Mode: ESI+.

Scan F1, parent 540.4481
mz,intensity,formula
57.070,29,C4H9+
59.049,32,C3H7O+
71.085,100,C5H11+
79.886,6,
85.101,12,C6H13+
86.062,6,
89.059,39,
95.001,6,
103.075,7,C5H11O2+
113.132,18,C8H17+
117.055,15,C5H9O3+
117.091,53,C6H13O2+
126.146,6,
130.832,7,
133.086,34,
146.187,6,
166.820,6,
177.113,7,
219.068,6,
259.969,5,
276.737,5,
279.729,5,
286.114,6,
333.727,7,
407.412,6,
435.265,6,
479.342,6,
496.359,8,
501.342,6,
502.893,6,
What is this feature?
C28H62NO8+; most likely C28H58O8 as [M+NH4]+. No structure assigned. Class: Organooxygen compounds. tR 633 s.
Structure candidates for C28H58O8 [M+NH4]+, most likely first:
  CCCCCCCCCCCCCCOCCOCCOCCOCCOCCOCCOCCO (30%)
  CCCCCCCCCCCCOCC(C)OCC(C)OCCOCCOCCOCCOCCO (17%)
  other (53%)

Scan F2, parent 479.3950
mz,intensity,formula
57.070,30,C4H9+
59.049,44,C3H7O+
69.070,4,C5H9+
71.085,100,C5H11+
83.085,5,C6H11+
97.101,10,C7H13+
101.096,4,
111.117,4,C8H15+
113.132,6,C8H17+
117.091,41,C6H13O2+
What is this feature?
Ion formula C26H55O7+; adduct and structure open. Class: Organooxygen compounds. tR 634 s.

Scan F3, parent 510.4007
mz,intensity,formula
57.070,23,C4H9+
59.047,4,
59.049,27,C3H7O+
71.085,100,C5H11+
73.065,7,C4H9O+
85.101,16,C6H13+
89.059,15,C4H9O2+
97.101,10,C7H13+
99.080,4,C6H11O+
99.116,3,
101.096,4,
111.117,5,C8H15+
113.132,15,C8H17+
117.054,72,C5H9O3+
117.091,37,C6H13O2+
131.070,44,C6H11O3+
133.085,14,C6H13O3+
161.081,8,C7H13O4+
171.175,5,
175.132,5,C9H19O3+
205.108,3,
What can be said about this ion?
C26H56NO8+; most likely C26H52O8 as [M+NH4]+. No structure assigned. tR 642 s.

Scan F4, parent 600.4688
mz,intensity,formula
57.069,10,C4H9+
71.085,20,C5H11+
73.064,7,C4H9O+
85.101,18,C6H13+
87.044,7,C4H7O2+
89.059,100,C4H9O2+
97.101,4,C7H13+
99.116,4,C7H15+
107.070,5,C4H11O3+
111.117,5,C8H15+
113.132,3,C8H17+
117.091,8,C6H13O2+
130.085,5,
131.070,4,C6H11O3+
133.085,91,C6H13O3+
169.195,3,C12H25+
177.112,20,C8H17O4+
221.138,3,C10H21O5+
257.248,4,
Which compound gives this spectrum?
Neutral formula C30H62O10 ([M+NH4]+); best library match Polidocanol, SMILES CCCCCCCCCCCCOCCOCCOCCOCCOCCOCCOCCOCCOCCO. Chain isomers are possible. Belongs to Organic oxygen compounds > Organooxygen compounds. tR 650 s.

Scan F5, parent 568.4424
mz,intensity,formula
57.070,30,C4H9+
59.049,33,C3H7O+
69.070,4,
71.085,100,C5H11+
73.064,10,C4H9O+
83.085,6,C6H11+
85.100,4,
89.059,5,C4H9O2+
97.100,8,C7H13+
99.080,3,
101.095,6,C6H13O+
111.116,6,C8H15+
113.132,12,C8H17+
117.054,15,C5H9O3+
117.090,37,C6H13O2+
131.070,41,C6H11O3+
133.085,4,C6H13O3+
171.173,5,C11H23O+
233.174,4,
Which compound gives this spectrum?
C29H62NO9+; most likely C29H58O9 as [M+NH4]+. No structure assigned. Class: Organooxygen compounds. tR 651 s.

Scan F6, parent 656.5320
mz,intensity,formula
57.033,3,
57.069,26,C4H9+
59.049,43,C3H7O+
69.070,4,
71.085,100,C5H11+
83.085,5,C6H11+
97.101,13,C7H13+
99.080,4,C6H11O+
101.096,7,C6H13O+
103.075,8,C5H11O2+
111.116,6,C8H15+
113.132,18,C8H17+
115.075,4,C6H11O2+
117.090,54,C6H13O2+
171.174,5,C11H23O+
175.132,6,C9H19O3+
233.175,7,
Identity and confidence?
C34H74NO10+; most likely C34H70O10 as [M+NH4]+. No structure assigned. Class: Organooxygen compounds. tR 655 s.

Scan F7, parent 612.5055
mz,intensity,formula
57.069,27,C4H9+
59.049,41,C3H7O+
71.085,100,C5H11+
83.085,7,C6H11+
97.100,10,C7H13+
99.079,4,
101.095,7,C6H13O+
113.132,14,C8H17+
115.075,8,C6H11O2+
117.090,69,C6H13O2+
133.086,4,
171.173,7,C11H23O+
175.132,7,C9H19O3+
233.173,4,C12H25O4+
Annotation?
C32H70NO9+; most likely C32H66O9 as [M+NH4]+. No structure assigned. Class: Organooxygen compounds. tR 657 s.
Structure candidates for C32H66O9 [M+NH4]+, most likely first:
  CCCCCCCCOCC(C)OCC(C)OCC(C)OCC(C)OCC(C)OCC(C)OCC(C)OCC(C)O (in silico) (11%)
  CCCCC(CC)COCC(C)OCC(C)OCC(C)OCC(C)OCC(C)OCC(C)OCC(C)OCC(C)O (in silico) (5%)
  other (84%)

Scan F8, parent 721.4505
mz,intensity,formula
521.307,1,C27H46NaO8+
689.421,1,C37H62NaO10+ (CH4O lost)
721.448,100,C38H66NaO11+ (precursor)
Best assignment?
Ion formula C38H66NaO11+; adduct and structure open. tR 665 s.

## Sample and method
Source given for the study: environmental samples
Acquired on: LTQ Orbitrap Elite
Material: seawater or river water
Method: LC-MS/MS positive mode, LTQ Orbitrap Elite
Setting: river water (Tijuana River)
Site: Tijuana River
Latitude and longitude as deposited: 32.55 N, 117.08 W
Extract: PPL solid-phase extraction
Data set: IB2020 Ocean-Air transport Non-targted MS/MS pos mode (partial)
